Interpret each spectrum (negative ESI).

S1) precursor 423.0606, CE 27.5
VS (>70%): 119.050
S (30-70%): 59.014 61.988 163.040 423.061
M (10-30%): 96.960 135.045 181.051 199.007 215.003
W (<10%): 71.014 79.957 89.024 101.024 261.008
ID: Composition C15H19O12S-; not identified further. Estimated probability 1.00.
Assigned peaks: 59.014: C2H3O2-; 71.014: C3H3O2-; 96.960: HO4S-; 119.050: C8H7O-; 135.045: C8H7O2-; 163.040: C9H7O3-; 181.051: C9H9O4-; 199.007: C8H7O4S-; 215.003: C8H7O5S-; 261.008: C9H9O7S-; 423.061: C15H19O12S- (precursor)

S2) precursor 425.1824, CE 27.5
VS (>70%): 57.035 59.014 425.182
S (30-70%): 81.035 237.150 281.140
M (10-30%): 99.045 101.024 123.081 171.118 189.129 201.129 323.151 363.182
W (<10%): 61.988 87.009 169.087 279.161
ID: Ion C21H29O9-, likely [M-H]- of C21H30O9; structure open. Likely class: Prenol lipids. Estimated probability 0.99.
Assigned peaks: 57.035: C3H5O-; 59.014: C2H3O2-; 81.035: C5H5O-; 87.009: C3H3O3-; 99.045: C5H7O2-; 101.024: C4H5O3-; 123.081: C8H11O-; 169.087: C9H13O3-; 171.118: C13H15-; 189.129: C13H17O-; 201.129: C14H17O-; 237.150: C14H21O3-; 279.161: C16H23O4-; 281.140: C15H21O5-; 323.151: C17H23O6-; 363.182: C20H27O6- (CH2O3 lost); 425.182: C21H29O9- (precursor)

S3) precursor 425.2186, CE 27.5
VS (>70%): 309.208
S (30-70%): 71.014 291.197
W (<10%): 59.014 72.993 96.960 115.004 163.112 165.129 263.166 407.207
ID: Ion C22H33O8-, likely [M-H]- of C22H34O8; structure open. Estimated probability 0.84.
Assigned peaks: 59.014: C2H3O2-; 71.014: C3H3O2-; 72.993: C2HO3-; 115.004: C4H3O4-; 165.129: C11H17O-; 263.166: C16H23O3-; 291.197: C18H27O3-; 309.208: C18H29O4-; 407.207: C22H31O7- (H2O lost)

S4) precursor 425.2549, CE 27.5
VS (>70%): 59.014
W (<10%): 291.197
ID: Composition C23H37O7-; not identified further. Estimated probability 0.97.
Assigned peaks: 59.014: C2H3O2-; 291.197: C18H27O3-

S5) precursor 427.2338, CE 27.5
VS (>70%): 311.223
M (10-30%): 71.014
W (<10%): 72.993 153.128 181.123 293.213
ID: Ion C22H35O8-, likely [M-H]- of C22H36O8; structure open. Estimated probability 0.93.
Assigned peaks: 71.014: C3H3O2-; 72.993: C2HO3-; 153.128: C10H17O-; 181.123: C11H17O2-; 293.213: C18H29O3-; 311.223: C18H31O4-

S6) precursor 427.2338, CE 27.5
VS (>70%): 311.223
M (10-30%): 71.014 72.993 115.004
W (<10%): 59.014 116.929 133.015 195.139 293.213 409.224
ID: Composition C22H35O8-; not identified further. Estimated probability 0.96.
Assigned peaks: 59.014: C2H3O2-; 71.014: C3H3O2-; 72.993: C2HO3-; 115.004: C4H3O4-; 133.015: C4H5O5-; 195.139: C12H19O2-; 293.213: C18H29O3-; 311.223: C18H31O4-; 409.224: C22H33O7- (H2O lost)

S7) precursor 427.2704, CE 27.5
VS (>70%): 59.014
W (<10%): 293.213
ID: Composition C23H39O7-; not identified further. Estimated probability 0.98.
Assigned peaks: 59.014: C2H3O2-; 293.213: C18H29O3-

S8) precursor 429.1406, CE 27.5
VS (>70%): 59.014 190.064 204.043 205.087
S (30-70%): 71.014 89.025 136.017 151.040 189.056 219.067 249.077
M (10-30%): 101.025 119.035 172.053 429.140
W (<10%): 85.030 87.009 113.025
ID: Ion C19H25O11-, likely [M-H]- of C19H26O11; structure open. Estimated probability 1.00.
Assigned peaks: 59.014: C2H3O2-; 71.014: C3H3O2-; 85.030: C4H5O2-; 87.009: C3H3O3-; 89.025: C3H5O3-; 101.025: C4H5O3-; 113.025: C5H5O3-; 119.035: C4H7O4-; 136.017: C7H4O3-•; 151.040: C8H7O3-; 172.053: C11H8O2-•; 189.056: C11H9O3-; 190.064: C11H10O3-•; 204.043: C11H8O4-•; 205.087: C12H13O3-; 219.067: C12H11O4-; 249.077: C13H13O5-; 429.140: C19H25O11- (precursor)

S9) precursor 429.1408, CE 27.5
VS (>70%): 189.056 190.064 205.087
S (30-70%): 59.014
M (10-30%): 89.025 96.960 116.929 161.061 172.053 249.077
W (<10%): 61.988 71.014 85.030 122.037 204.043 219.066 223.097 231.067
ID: Ion C19H25O11-, likely [M-H]- of C19H26O11; structure open. Estimated probability 0.96.
Assigned peaks: 59.014: C2H3O2-; 71.014: C3H3O2-; 85.030: C4H5O2-; 89.025: C3H5O3-; 161.061: C10H9O2-; 172.053: C11H8O2-•; 189.056: C11H9O3-; 190.064: C11H10O3-•; 205.087: C12H13O3-; 219.066: C12H11O4-; 223.097: C12H15O4-; 231.067: C13H11O4-; 249.077: C13H13O5-

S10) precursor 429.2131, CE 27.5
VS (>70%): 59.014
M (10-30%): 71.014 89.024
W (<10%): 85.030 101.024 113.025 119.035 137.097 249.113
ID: Ion C21H33O9-, likely [M-H]- of C21H34O9; structure open. Estimated probability 0.74.
Assigned peaks: 59.014: C2H3O2-; 71.014: C3H3O2-; 89.024: C3H5O3-; 101.024: C4H5O3-; 113.025: C5H5O3-; 119.035: C4H7O4-

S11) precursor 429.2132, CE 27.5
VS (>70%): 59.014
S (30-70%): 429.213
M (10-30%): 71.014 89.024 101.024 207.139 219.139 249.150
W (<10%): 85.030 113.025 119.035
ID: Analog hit: 12:4+3O fatty acyl hexoside | O=C(O)CC1CCC(=O)C1CC=CCCOC1OC(CO)C(O)C(O)C1O | [M-H]- | delta +42.0470 | +C3H6. So [M-H]- of C21H34O9. The formula is firmer than the structure. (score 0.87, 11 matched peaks).
Assigned peaks: 59.014: C2H3O2-; 71.014: C3H3O2-; 85.030: C4H5O2-; 89.024: C3H5O3-; 101.024: C4H5O3-; 113.025: C5H5O3-; 119.035: C4H7O4-; 249.150: C15H21O3-; 429.213: C21H33O9- (precursor)

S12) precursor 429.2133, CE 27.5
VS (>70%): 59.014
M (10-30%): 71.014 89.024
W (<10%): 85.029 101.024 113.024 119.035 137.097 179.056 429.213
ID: Ion C21H33O9-, likely [M-H]- of C21H34O9; structure open. Estimated probability 0.74.
Assigned peaks: 59.014: C2H3O2-; 71.014: C3H3O2-; 85.029: C4H5O2-; 89.024: C3H5O3-; 101.024: C4H5O3-; 113.024: C5H5O3-; 119.035: C4H7O4-; 179.056: C6H11O6-; 429.213: C21H33O9- (precursor)

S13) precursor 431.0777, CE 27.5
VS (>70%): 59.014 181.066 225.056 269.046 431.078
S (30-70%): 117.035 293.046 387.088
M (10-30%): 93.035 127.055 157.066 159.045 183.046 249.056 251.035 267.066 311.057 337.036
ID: Ion C24H15O8-, likely [M-H]- of C24H16O8; structure open. Estimated probability 0.99.
Assigned peaks: 59.014: C2H3O2-; 93.035: C6H5O-; 117.035: C8H5O-; 127.055: C10H7-; 159.045: C10H7O2-; 181.066: C13H9O-; 183.046: C12H7O2-; 225.056: C14H9O3-; 249.056: C16H9O3-; 267.066: C16H11O4-; 269.046: C15H9O5-; 293.046: C17H9O5-; 311.057: C17H11O6-; 387.088: C23H15O6- (CO2 lost); 431.078: C24H15O8- (precursor)

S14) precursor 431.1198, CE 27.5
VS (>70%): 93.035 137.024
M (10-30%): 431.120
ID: Ion C18H23O12-, likely [M-H]- of C18H24O12; structure open. Estimated probability 0.99.
Assigned peaks: 93.035: C6H5O-; 137.024: C7H5O3-; 431.120: C18H23O12- (precursor)
Structure candidates for C18H24O12 [M-H]-, most likely first: O=C(OC1OC(COC2OCC(O)C(O)C2O)C(O)C(O)C1O)c1ccc(O)cc1 (in silico): 6%; O=C(O)c1ccc(OC2OC(COC3OCC(O)(CO)C3O)C(O)C(O)C2O)cc1: 4%; Apiosylglucosyl 4-hydroxybenzoate, O=C(OC1OC(COC2OCC(O)(CO)C2O)C(O)C(O)C1O)c1ccc(O)cc1: 4%; O=C(O)c1ccc(OC2OC(COC3OCC(O)C(O)C3O)C(O)C(O)C2O)cc1 (in silico): 3%; other: 83%

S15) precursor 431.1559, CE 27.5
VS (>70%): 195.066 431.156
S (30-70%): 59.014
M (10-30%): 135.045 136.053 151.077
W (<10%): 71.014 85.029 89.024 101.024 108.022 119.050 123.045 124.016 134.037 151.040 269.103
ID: Ion C19H27O11-, likely [M-H]- of C19H28O11; structure open. Estimated probability 0.99.
Assigned peaks: 59.014: C2H3O2-; 71.014: C3H3O2-; 89.024: C3H5O3-; 101.024: C4H5O3-; 119.050: C8H7O-; 123.045: C7H7O2-; 135.045: C8H7O2-; 136.053: C8H8O2-•; 151.040: C8H7O3-; 151.077: C9H11O2-; 195.066: C10H11O4-; 269.103: C13H17O6-; 431.156: C19H27O11- (precursor)

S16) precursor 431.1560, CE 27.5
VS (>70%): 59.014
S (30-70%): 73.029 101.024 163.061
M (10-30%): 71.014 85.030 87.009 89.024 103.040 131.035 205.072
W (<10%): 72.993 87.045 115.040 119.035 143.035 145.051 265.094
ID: Ion C19H27O11-, likely [M-H]- of C19H28O11; structure open. Estimated probability 0.97.
Assigned peaks: 59.014: C2H3O2-; 71.014: C3H3O2-; 73.029: C3H5O2-; 85.030: C4H5O2-; 87.009: C3H3O3-; 87.045: C4H7O2-; 89.024: C3H5O3-; 101.024: C4H5O3-; 103.040: C4H7O3-; 115.040: C5H7O3-; 119.035: C4H7O4-; 131.035: C5H7O4-; 143.035: C6H7O4-; 145.051: C6H9O4-; 163.061: C6H11O5-; 205.072: C8H13O6-; 265.094: C10H17O8-

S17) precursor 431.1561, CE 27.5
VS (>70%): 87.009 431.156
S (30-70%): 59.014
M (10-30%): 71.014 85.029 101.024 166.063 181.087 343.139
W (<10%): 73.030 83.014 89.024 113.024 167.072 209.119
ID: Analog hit: 2-[2-hydroxy-1-(4-methoxyphenyl)propoxy]-6-(hydroxymethyl)oxane-3,4,5-triol | COc1ccc(C(OC2OC(CO)C(O)C(O)C2O)C(C)O)cc1 | [M+HCOO]- | delta +42.0106 | +C2H2O. Formula C18H26O9, [M+HCOO]-. Most simply an acetyl group added, position undetermined. The link is tentative. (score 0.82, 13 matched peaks).
Assigned peaks: 59.014: C2H3O2-; 71.014: C3H3O2-; 73.030: C3H5O2-; 83.014: C4H3O2-; 85.029: C4H5O2-; 87.009: C3H3O3-; 89.024: C3H5O3-; 101.024: C4H5O3-; 113.024: C5H5O3-; 181.087: C10H13O3-; 343.139: C16H23O8- (C3H4O3 lost); 431.156: C19H27O11- (precursor)

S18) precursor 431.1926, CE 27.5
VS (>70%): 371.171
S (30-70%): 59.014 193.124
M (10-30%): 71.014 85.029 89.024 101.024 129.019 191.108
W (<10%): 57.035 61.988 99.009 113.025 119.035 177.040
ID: Composition C20H31O10-; not identified further. Estimated probability 0.98.
Assigned peaks: 57.035: C3H5O-; 59.014: C2H3O2-; 71.014: C3H3O2-; 85.029: C4H5O2-; 89.024: C3H5O3-; 99.009: C4H3O3-; 101.024: C4H5O3-; 113.025: C5H5O3-; 119.035: C4H7O4-; 129.019: C5H5O4-; 177.040: C6H9O6-; 191.108: C12H15O2-; 193.124: C12H17O2-; 371.171: C18H27O8- (C2H4O2 lost)

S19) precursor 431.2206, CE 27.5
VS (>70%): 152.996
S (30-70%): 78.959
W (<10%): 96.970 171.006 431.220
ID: [M-H]- of LPA 18:3, C21H37O7P. Estimated probability 0.97.
Assigned peaks: 78.959: O3P-; 96.970: H2O4P-; 152.996: C3H6O5P-; 431.220: C21H36O7P- (precursor)

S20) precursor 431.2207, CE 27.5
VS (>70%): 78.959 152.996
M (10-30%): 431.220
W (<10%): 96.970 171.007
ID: [M-H]- of LPA 18:3, C21H37O7P. Estimated probability 0.97.
Assigned peaks: 78.959: O3P-; 96.970: H2O4P-; 152.996: C3H6O5P-; 431.220: C21H36O7P- (precursor)

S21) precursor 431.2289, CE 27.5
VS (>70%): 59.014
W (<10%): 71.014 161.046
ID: Composition C21H35O9-; not identified further. Estimated probability 1.00.
Assigned peaks: 59.014: C2H3O2-; 71.014: C3H3O2-

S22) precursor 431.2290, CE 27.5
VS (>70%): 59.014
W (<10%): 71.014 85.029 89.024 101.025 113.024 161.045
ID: Composition C21H35O9-; not identified further. Estimated probability 1.00.
Assigned peaks: 59.014: C2H3O2-; 71.014: C3H3O2-; 89.024: C3H5O3-

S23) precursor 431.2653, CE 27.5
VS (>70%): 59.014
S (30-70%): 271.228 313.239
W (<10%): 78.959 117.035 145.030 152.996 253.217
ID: Ion formula probably C22H39O8-. Estimated probability 0.73.
Assigned peaks: 59.014: C2H3O2-; 145.030: C9H5O2-; 253.217: C16H29O2-; 271.228: C16H31O3-; 313.239: C18H33O4-

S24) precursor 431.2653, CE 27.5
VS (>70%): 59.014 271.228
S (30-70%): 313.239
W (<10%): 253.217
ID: Ion formula probably C22H39O8-. Estimated probability 0.73.
Assigned peaks: 59.014: C2H3O2-; 253.217: C16H29O2-; 271.228: C16H31O3-; 313.239: C18H33O4-

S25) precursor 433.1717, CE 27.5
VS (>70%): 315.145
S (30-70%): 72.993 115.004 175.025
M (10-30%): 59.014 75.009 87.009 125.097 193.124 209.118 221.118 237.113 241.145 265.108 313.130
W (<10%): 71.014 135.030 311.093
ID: Ion formula probably C19H29O11-. Estimated probability 0.78.
Assigned peaks: 59.014: C2H3O2-; 71.014: C3H3O2-; 72.993: C2HO3-; 75.009: C2H3O3-; 87.009: C3H3O3-; 115.004: C4H3O4-; 125.097: C8H13O-; 135.030: C4H7O5-; 175.025: C6H7O6-; 193.124: C12H17O2-; 209.118: C12H17O3-; 221.118: C13H17O3-; 237.113: C13H17O4-; 241.145: C13H21O4-; 265.108: C14H17O5-; 313.130: C15H21O7-; 315.145: C15H23O7-

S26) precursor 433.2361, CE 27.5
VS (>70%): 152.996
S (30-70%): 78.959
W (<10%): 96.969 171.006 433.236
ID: Ion C21H38O7P-, likely [M-H]- of C21H39O7P; structure open. Likely class: Glycerophospholipids. Estimated probability 1.00.
Assigned peaks: 78.959: O3P-; 96.969: H2O4P-; 152.996: C3H6O5P-; 433.236: C21H38O7P- (precursor)

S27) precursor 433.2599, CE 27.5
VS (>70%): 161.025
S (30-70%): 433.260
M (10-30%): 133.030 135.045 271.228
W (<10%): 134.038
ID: Ion C25H37O6-, likely [M-H]- of C25H38O6; structure open. Likely class: Cinnamic acids and derivatives. Estimated probability 0.97.
Assigned peaks: 133.030: C8H5O2-; 135.045: C8H7O2-; 161.025: C9H5O3-; 271.228: C16H31O3-; 433.260: C25H37O6- (precursor)
Structure candidates for C25H38O6 [M-H]-, most likely first: O=C(O)CCCCCCCCCCCCCCCOC(=O)C=Cc1ccc(O)c(O)c1 (in silico): 15%; other: 85%

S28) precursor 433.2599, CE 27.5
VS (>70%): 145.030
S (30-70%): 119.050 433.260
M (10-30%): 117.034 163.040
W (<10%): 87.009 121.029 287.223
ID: Ion C25H37O6-, likely [M-H]- of C25H38O6; structure open. Estimated probability 0.99.
Assigned peaks: 87.009: C3H3O3-; 117.034: C8H5O-; 119.050: C8H7O-; 145.030: C9H5O2-; 163.040: C9H7O3-; 287.223: C16H31O4-; 433.260: C25H37O6- (precursor)
Structure candidates for C25H38O6 [M-H]-, most likely first: O=C(O)CCCCCCCC(O)CCCCCCCOC(=O)C=Cc1ccc(O)cc1 (in silico): 4%; O=C(O)CCCCCCCCC(O)CCCCCCOC(=O)C=Cc1ccc(O)cc1 (in silico): 4%; O=C(O)CCCCCCCCC(CCCCCCO)OC(=O)C=Cc1ccc(O)cc1 (in silico): 3%; other: 89%

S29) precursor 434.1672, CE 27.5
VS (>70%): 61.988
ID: Level 4: C18H28NO11-.

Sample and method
Organism listed for the study: Cycas revoluta
Instrument: Q Exactive
Study: Reference metabolome of Cycas revoluta, several tissues, redundant spectra removed
